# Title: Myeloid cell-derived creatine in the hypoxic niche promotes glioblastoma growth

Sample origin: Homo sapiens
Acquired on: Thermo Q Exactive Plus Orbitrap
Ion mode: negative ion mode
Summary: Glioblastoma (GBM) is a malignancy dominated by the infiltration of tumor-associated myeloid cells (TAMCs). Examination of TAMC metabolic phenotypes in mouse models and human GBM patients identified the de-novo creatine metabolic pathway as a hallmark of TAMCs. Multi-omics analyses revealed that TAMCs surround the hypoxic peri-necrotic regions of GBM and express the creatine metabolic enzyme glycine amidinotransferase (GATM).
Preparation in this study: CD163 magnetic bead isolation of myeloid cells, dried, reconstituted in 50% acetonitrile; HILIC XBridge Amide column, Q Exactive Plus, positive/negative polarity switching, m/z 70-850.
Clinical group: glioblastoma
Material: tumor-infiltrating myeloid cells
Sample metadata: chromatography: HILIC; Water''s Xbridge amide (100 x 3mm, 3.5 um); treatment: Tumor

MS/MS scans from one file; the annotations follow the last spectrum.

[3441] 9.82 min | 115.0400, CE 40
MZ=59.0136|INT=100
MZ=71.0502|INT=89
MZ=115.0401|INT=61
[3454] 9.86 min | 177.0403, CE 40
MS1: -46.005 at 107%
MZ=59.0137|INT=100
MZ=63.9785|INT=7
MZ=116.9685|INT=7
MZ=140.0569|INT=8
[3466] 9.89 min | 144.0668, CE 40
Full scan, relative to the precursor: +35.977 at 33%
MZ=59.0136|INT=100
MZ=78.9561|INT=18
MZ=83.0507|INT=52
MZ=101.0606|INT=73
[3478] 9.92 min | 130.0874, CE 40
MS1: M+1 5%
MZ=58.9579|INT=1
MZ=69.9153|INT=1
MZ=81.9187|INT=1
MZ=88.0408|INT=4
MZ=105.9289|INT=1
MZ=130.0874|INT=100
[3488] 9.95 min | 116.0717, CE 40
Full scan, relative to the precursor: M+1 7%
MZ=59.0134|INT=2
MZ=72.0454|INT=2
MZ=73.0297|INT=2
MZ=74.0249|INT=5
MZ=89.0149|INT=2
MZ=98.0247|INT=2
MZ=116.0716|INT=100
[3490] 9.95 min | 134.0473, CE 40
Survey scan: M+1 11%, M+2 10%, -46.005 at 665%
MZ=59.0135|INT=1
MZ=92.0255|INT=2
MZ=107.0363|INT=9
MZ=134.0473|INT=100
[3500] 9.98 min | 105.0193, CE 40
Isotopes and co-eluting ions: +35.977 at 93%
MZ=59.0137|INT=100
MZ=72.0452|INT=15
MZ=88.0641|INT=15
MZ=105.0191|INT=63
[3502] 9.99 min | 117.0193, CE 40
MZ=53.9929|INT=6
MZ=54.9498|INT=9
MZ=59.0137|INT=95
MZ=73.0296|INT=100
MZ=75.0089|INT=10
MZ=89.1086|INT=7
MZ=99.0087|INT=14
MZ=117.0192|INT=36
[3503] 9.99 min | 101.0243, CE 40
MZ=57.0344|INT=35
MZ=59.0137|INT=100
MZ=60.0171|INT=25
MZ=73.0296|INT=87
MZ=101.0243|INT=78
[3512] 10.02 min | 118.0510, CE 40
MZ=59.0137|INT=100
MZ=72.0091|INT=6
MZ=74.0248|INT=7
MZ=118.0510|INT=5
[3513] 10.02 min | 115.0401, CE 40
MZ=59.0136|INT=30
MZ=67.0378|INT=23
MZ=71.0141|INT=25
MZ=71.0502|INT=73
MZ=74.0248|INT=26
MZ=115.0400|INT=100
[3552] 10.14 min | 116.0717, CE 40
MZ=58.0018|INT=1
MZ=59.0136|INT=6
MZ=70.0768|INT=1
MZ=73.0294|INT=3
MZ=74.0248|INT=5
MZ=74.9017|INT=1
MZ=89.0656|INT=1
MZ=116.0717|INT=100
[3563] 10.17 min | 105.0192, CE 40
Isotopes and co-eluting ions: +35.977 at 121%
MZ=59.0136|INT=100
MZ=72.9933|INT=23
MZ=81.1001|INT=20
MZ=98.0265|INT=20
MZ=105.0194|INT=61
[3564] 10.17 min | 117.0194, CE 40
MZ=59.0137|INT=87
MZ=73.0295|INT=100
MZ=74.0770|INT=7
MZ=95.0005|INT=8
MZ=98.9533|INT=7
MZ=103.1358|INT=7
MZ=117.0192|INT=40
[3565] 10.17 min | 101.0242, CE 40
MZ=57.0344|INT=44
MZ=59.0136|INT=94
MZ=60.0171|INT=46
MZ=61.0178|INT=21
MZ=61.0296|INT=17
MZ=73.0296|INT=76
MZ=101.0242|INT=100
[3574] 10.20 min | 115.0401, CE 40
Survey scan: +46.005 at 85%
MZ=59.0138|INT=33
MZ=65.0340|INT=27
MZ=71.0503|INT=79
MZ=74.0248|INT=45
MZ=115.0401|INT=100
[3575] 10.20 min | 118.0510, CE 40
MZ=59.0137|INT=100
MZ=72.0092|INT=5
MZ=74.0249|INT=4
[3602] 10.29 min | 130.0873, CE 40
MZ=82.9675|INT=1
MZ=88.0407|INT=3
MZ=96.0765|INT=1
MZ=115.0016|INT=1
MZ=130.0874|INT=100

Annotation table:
3441 (115.0400): Likely formula C5H8O3 ([M-H]-, ion C5H7O3-).
Assigned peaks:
- 115.0401: C5H7O3- (precursor)
- 71.0502: C4H7O- (CO2 lost)
- 59.0136: C2H3O2- (C3H4O lost)
Chance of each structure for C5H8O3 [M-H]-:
- 0.10 3-hydroxypent-2-enoic acid, CCC(O)=CC(=O)O
- 0.08 5-oxopentanoate, O=CCCCC(=O)O
- 0.82 other
3454 (177.0403): Composition C6H9O6-; not identified further. (p = 0.98).
Assigned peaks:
- 59.0137: C2H3O2-
3466 (144.0668): Composition C6H10NO3-; not identified further. (p = 0.95).
Assigned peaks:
- 101.0606: C5H9O2- (HNCO lost)
- 83.0507: C5H7O- (CH3NO2 lost)
- 59.0136: C2H3O2- (C4H7NO lost)
3478 (130.0874): Composition C6H12NO2-; not identified further. (p = 0.98).
Assigned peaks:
- 130.0874: C6H12NO2- (precursor)
- 88.0408: C3H6NO2- (C3H6 lost)
3488 (116.0717): Composition C5H10NO2-; not identified further. Likely class: Carboxylic acids and derivatives. (p = 1.00).
Assigned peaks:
- 116.0716: C5H10NO2- (precursor)
- 74.0249: C2H4NO2- (C3H6 lost)
- 73.0297: C3H5O2- (C2H5N lost)
- 72.0454: C3H6NO- (C2H4O lost)
- 59.0134: C2H3O2- (C3H7N lost)
3490 (134.0473): Composition C5H4N5-; not identified further.
Assigned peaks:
- 134.0473: C5H4N5- (precursor)
- 107.0363: C4H3N4- (HCN lost)
- 92.0255: C4H2N3- (CH2N2 lost)
3500 (105.0193): Composition C3H5O4-; not identified further. (p = 1.00).
Assigned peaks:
- 105.0191: C3H5O4- (precursor)
- 59.0137: C2H3O2- (CH2O2 lost)
3502 (117.0193): Composition C4H5O4-; not identified further.
Assigned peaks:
- 117.0192: C4H5O4- (precursor)
- 99.0087: C4H3O3- (H2O lost)
- 75.0089: C2H3O3- (C2H2O lost)
- 73.0296: C3H5O2- (CO2 lost)
- 59.0137: C2H3O2- (C2H2O2 lost)
3503 (101.0243): Composition C4H5O3-; not identified further. (p = 1.00).
Assigned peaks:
- 101.0243: C4H5O3- (precursor)
- 73.0296: C3H5O2- (CO lost)
- 59.0137: C2H3O2- (C2H2O lost)
- 57.0344: C3H5O- (CO2 lost)
3512 (118.0510): Likely formula C4H9NO3 ([M-H]-, ion C4H8NO3-). Likely class: Carboxylic acids and derivatives.
Assigned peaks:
- 118.0510: C4H8NO3- (precursor)
- 74.0248: C2H4NO2- (C2H4O lost)
- 72.0091: C2H2NO2- (C2H6O lost)
- 59.0137: C2H3O2- (C2H5NO lost)
Chance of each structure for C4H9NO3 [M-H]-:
- 0.44 threonine, CC(O)C(N)C(=O)O
- 0.09 N-hydroxy-N-(2-hydroxyethyl)acetamide, CC(=O)N(O)CCO
- 0.08 .gamma.-Amino-.beta.-hydroxybutyric acid, NCC(O)CC(=O)O
- 0.08 N-ethoxy-N-hydroxyacetamide, CCON(O)C(C)=O
- 0.05 N-hydroxy-N-(1-hydroxyethyl)acetamide, CC(=O)N(O)C(C)O
- 0.26 other
3513 (115.0401): Likely formula C5H8O3 ([M-H]-, ion C5H7O3-).
Assigned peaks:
- 115.0400: C5H7O3- (precursor)
- 71.0502: C4H7O- (CO2 lost)
- 71.0141: C3H3O2- (C2H4O lost)
- 59.0136: C2H3O2- (C3H4O lost)
Chance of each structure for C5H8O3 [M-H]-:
- 0.18 5-oxopentanoate, O=CCCCC(=O)O
- 0.82 other
3552 (116.0717): Composition C5H10NO2-; not identified further. Likely class: Carboxylic acids and derivatives. (p = 1.00).
Assigned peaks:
- 116.0717: C5H10NO2- (precursor)
- 74.0248: C2H4NO2- (C3H6 lost)
- 73.0294: C3H5O2- (C2H5N lost)
- 59.0136: C2H3O2- (C3H7N lost)
3563 (105.0192): Composition C3H5O4-; not identified further. Likely class: Organooxygen compounds.
Assigned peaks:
- 105.0194: C3H5O4- (precursor)
- 72.9933: C2HO3- (CH4O lost)
- 59.0136: C2H3O2- (CH2O2 lost)
3564 (117.0194): Composition C4H5O4-; not identified further.
Assigned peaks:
- 117.0192: C4H5O4- (precursor)
- 73.0295: C3H5O2- (CO2 lost)
- 59.0137: C2H3O2- (C2H2O2 lost)
3565 (101.0242): Composition C4H5O3-; not identified further.
Assigned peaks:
- 101.0242: C4H5O3- (precursor)
- 73.0296: C3H5O2- (CO lost)
- 59.0136: C2H3O2- (C2H2O lost)
- 57.0344: C3H5O- (CO2 lost)
3574 (115.0401): Likely formula C5H8O3 ([M-H]-, ion C5H7O3-). (p = 0.98).
Assigned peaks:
- 115.0401: C5H7O3- (precursor)
- 71.0503: C4H7O- (CO2 lost)
- 59.0138: C2H3O2- (C3H4O lost)
Chance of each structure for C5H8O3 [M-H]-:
- 0.14 5-oxopentanoate, O=CCCCC(=O)O
- 0.09 3-hydroxypent-3-enoic acid, CC=C(O)CC(=O)O
- 0.03 4-hydroxypent-2-enoic acid, CC(O)C=CC(=O)O
- 0.74 other
3575 (118.0510): Likely formula C4H9NO3 ([M-H]-, ion C4H8NO3-). (p = 0.95).
Assigned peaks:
- 74.0249: C2H4NO2- (C2H4O lost)
- 72.0092: C2H2NO2- (C2H6O lost)
- 59.0137: C2H3O2- (C2H5NO lost)
Chance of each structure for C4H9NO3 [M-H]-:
- 0.44 threonine, CC(O)C(N)C(=O)O
- 0.09 N-hydroxy-N-(2-hydroxyethyl)acetamide, CC(=O)N(O)CCO
- 0.08 .gamma.-Amino-.beta.-hydroxybutyric acid, NCC(O)CC(=O)O
- 0.08 N-ethoxy-N-hydroxyacetamide, CCON(O)C(C)=O
- 0.05 N-hydroxy-N-(1-hydroxyethyl)acetamide, CC(=O)N(O)C(C)O
- 0.26 other
3602 (130.0873): Composition C6H12NO2-; not identified further.
Assigned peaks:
- 130.0874: C6H12NO2- (precursor)
- 88.0407: C3H6NO2- (C3H6 lost)
